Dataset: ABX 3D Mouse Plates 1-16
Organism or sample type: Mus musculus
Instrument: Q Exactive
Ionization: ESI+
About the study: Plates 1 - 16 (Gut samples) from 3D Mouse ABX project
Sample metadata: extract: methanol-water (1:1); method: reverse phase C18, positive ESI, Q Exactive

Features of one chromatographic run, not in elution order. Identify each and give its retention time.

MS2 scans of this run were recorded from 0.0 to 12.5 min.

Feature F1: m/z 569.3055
60.056 36;
70.066 999 (C4H8N+);
72.081 100 (C4H10N+);
84.045 95 (C4H6NO+);
84.081 116 (C5H10N+);
86.097 137 (C5H12N+);
101.071 32;
102.055 68 (C4H8NO2+);
110.072 175 (C5H8N3+);
112.087 70 (C5H10N3+);
116.071 87 (C5H10NO2+);
120.081 145 (C8H10N+);
129.102 140 (C6H13N2O+);
130.051 29;
130.086 55 (C6H12NO2+);
136.076 67 (C8H10NO+);
141.103 347 (C7H13N2O+);
147.113 78 (C6H15N2O2+);
158.093 22;
169.098 218 (C8H13N2O2+);
175.119 411 (C6H15N4O2+);
186.089 24;
199.109 74 (C9H15N2O3+);
227.103 66 (C10H15N2O4+);
248.140 76 (C13H18N3O2+);
255.147 22;
324.156 21;
341.182 30;
357.252 55;
384.189 34;
401.215 21;
438.235 24;
481.240 24;
551.298 22;
552.288 31;
569.306 707 (precursor)
ID: Likely formula C24H40N8O8 ([M+H]+, ion C24H41N8O8+). Likely class: Polypeptides. Observed at 2.2 min.
Possible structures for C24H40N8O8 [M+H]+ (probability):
  CC(N)C(=O)N1CCCC1C(=O)N1CCCC1C(=O)NC(CCC(=O)O)C(=O)NC(CCCNC(=N)N)C(=O)O (in silico), p=0.17
  something else, p=0.83

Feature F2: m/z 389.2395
70.066 234 (C4H8N+);
72.081 441 (C4H10N+);
84.045 261 (C4H6NO+);
84.081 371 (C5H10N+);
86.097 999 (C5H12N+);
102.055 107 (C4H8NO2+);
110.072 129 (C5H8N3+);
120.081 81 (C8H10N+);
129.103 457 (C6H13N2O+);
130.065 63 (C9H8N+);
130.087 363 (C6H12NO2+);
147.113 379 (C6H15N2O2+);
204.135 74 (C8H18N3O3+);
215.139 123 (C10H19N2O3+);
223.224 56;
258.143 235;
389.243 127 (precursor)
ID: Likely formula C17H32N4O6 ([M+H]+, ion C17H33N4O6+). Likely class: Polypeptides. Observed at 1.7 min.

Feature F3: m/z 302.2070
56.045 25;
56.050 52 (C3H6N+);
60.045 76 (C2H6NO+);
70.066 705 (C4H8N+);
72.081 805 (C4H10N+);
74.061 53 (C3H8NO+);
84.045 240 (C4H6NO+);
84.081 361 (C5H10N+);
86.097 999 (C5H12N+);
87.100 70;
88.040 44 (C3H6NO2+);
102.055 35;
105.055 33;
110.072 60 (C5H8N3+);
113.083 28;
120.081 166 (C8H10N+);
124.049 33;
129.103 260 (C6H13N2O+);
130.087 137 (C6H12NO2+);
132.102 41 (C6H14NO2+);
143.118 894 (C7H15N2O+);
147.114 130 (C6H15N2O2+);
157.134 41 (C8H17N2O+);
171.113 299 (C8H15N2O2+);
173.128 65 (C8H17N2O2+);
175.119 168;
183.113 37;
185.092 47 (C8H13N2O3+);
186.125 37
ID: Likely formula C14H27N3O4 ([M+H]+, ion C14H28N3O4+). Observed at 1.9 min.
Possible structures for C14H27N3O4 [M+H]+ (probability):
  Ala-Val-Ile, CCC(C)C(NC(=O)C(NC(=O)C(C)N)C(C)C)C(=O)O, p=0.17
  Ala-Val-Leu, CC(C)CC(NC(=O)C(NC(=O)C(C)N)C(C)C)C(=O)O, p=0.12
  something else, p=0.71

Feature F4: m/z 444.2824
56.050 47 (C3H6N+);
60.045 41 (C2H6NO+);
70.066 490 (C4H8N+);
72.081 325 (C4H10N+);
74.060 81 (C3H8NO+);
84.045 267 (C4H6NO+);
84.081 146 (C5H10N+);
86.097 999 (C5H12N+);
87.100 53;
101.071 304 (C4H9N2O+);
102.055 126 (C4H8NO2+);
104.053 45;
110.071 196 (C5H8N3+);
120.066 46 (C4H10NO3+);
120.081 79 (C8H10N+);
129.102 191 (C6H13N2O+);
130.086 58 (C6H12NO2+);
132.102 68 (C6H14NO2+);
136.076 219 (C8H10NO+);
141.066 65 (C6H9N2O2+);
143.118 45 (C7H15N2O+);
147.113 44 (C6H15N2O2+);
157.134 100 (C8H17N2O+);
159.077 44 (C6H11N2O3+);
171.112 47 (C8H15N2O2+);
175.120 54 (C6H15N4O2+);
183.078 49 (C8H11N2O3+);
185.129 107 (C9H17N2O2+);
197.129 98 (C10H17N2O2+);
200.103 91 (C8H14N3O3+);
201.124 59 (C9H17N2O3+);
229.155 108 (C11H21N2O3+);
242.150 271 (C11H20N3O3+);
243.134 179 (C11H19N2O4+);
260.161 81 (C11H22N3O4+);
313.188 56 (C14H25N4O4+)
ID: Likely formula C20H37N5O6 ([M+H]+, ion C20H38N5O6+). Observed at 2.4 min.

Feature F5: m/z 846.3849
70.066 91 (C4H8N+);
72.081 637 (C4H10N+);
84.045 146 (C4H6NO+);
86.097 400 (C5H12N+);
87.055 114 (C3H7N2O+);
102.055 347 (C4H8NO2+);
115.050 436 (C4H7N2O2+);
130.050 123 (C5H8NO3+);
141.103 85 (C7H13N2O+);
157.097 142 (C7H13N2O2+);
157.134 162 (C8H17N2O+);
169.098 114 (C8H13N2O2+);
181.061 201 (C8H9N2O3+);
183.114 98 (C9H15N2O2+);
185.129 168 (C9H17N2O2+);
187.072 403 (C7H11N2O4+);
189.124 123 (C8H17N2O3+);
199.072 116 (C8H11N2O4+);
201.087 376 (C8H13N2O4+);
211.108 139 (C10H15N2O3+);
214.119 97 (C9H16N3O3+);
217.083 664;
230.078 82;
244.093 517 (C9H14N3O5+);
245.077 999 (C9H13N2O6+);
258.109 310;
271.092 107 (C11H15N2O6+);
298.140 112;
314.134 81 (C13H20N3O6+);
315.130 349;
343.163 108;
344.147 125;
369.177 94;
400.220 106;
428.216 180;
658.269 82
ID: Likely formula C34H55N9O16 ([M+H]+, ion C34H56N9O16+). Likely class: Polypeptides. Observed at 2.3 min.

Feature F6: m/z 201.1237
56.050 84 (C3H6N+);
58.066 32;
60.045 117 (C2H6NO+);
69.070 28;
70.065 35;
72.081 620 (C4H10N+);
74.060 405 (C3H8NO+);
84.045 75 (C4H6NO+);
86.097 764 (C5H12N+);
87.056 95 (C3H7N2O+);
87.100 36;
88.040 33;
96.081 26;
98.024 29;
101.071 417 (C4H9N2O+);
102.055 34;
110.097 85 (C7H12N+ (C2H5NO3 lost));
112.112 20;
128.107 346 (C7H14NO+ (C2H3NO2 lost));
129.102 136 (C6H13N2O+ (C3H4O2 lost));
138.092 68 (C8H12NO+ (CH5NO2 lost));
141.102 109 (C7H13N2O+ (C2H4O2 lost));
144.066 27;
155.118 70 (C8H15N2O+ (CH2O2 lost));
156.102 169 (C8H14NO2+ (CH3NO lost));
173.129 999 (C8H17N2O2+ (CO lost));
174.133 25;
177.957 30;
201.124 85 (precursor)
ID: Ion formula C9H17N2O3+; adduct and structure open. Likely class: Carboxylic acids and derivatives. Observed at 1.8 min.

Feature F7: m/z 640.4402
70.066 734 (C4H8N+);
72.081 167 (C4H10N+);
84.045 51 (C4H6NO+);
84.081 212 (C5H10N+);
86.097 999 (C5H12N+);
87.100 26;
101.108 49 (C5H13N2+);
102.055 25;
110.072 85 (C5H8N3+);
120.081 22;
126.056 22;
129.102 289 (C6H13N2O+);
130.087 91 (C6H12NO2+);
141.102 58 (C7H13N2O+);
143.118 407 (C7H15N2O+);
147.113 244 (C6H15N2O2+);
155.082 38;
169.098 77 (C8H13N2O2+);
171.113 929 (C8H15N2O2+);
183.150 42 (C10H19N2O+);
199.181 61 (C11H23N2O+);
211.145 23;
214.119 71 (C9H16N3O3+);
226.156 162 (C11H20N3O2+);
227.177 42 (C12H23N2O2+);
239.175 126 (C13H23N2O2+);
244.166 855 (C11H22N3O3+);
245.114 185 (C10H17N2O5+);
245.169 53;
246.116 43;
284.197 597 (C14H26N3O3+);
342.167 222;
343.171 52;
357.251 76 (C17H33N4O4+);
397.282 44 (C20H37N4O4+);
640.442 306 (precursor)
ID: Likely formula C31H57N7O7 ([M+H]+, ion C31H58N7O7+). Observed at 2.5 min.

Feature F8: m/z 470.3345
70.066 502 (C4H8N+);
72.081 92 (C4H10N+);
84.045 45 (C4H6NO+);
84.081 257 (C5H10N+);
86.097 504 (C5H12N+);
88.039 22;
101.108 72 (C5H13N2+);
102.056 23;
104.053 25;
110.072 60 (C5H8N3+);
116.071 22;
120.081 39;
129.102 328 (C6H13N2O+);
130.087 93 (C6H12NO2+);
136.076 51 (C8H10NO+);
147.113 246 (C6H15N2O2+);
187.108 25;
199.181 146 (C11H23N2O+);
209.129 27;
226.156 172 (C11H20N3O2+);
227.140 21;
227.176 34;
229.155 30;
244.166 999 (C11H22N3O3+);
245.170 42;
357.251 22;
470.336 278 (precursor)
ID: Ion formula C23H44N5O5+; adduct and structure open. Likely class: Polypeptides. Observed at 2.5 min.
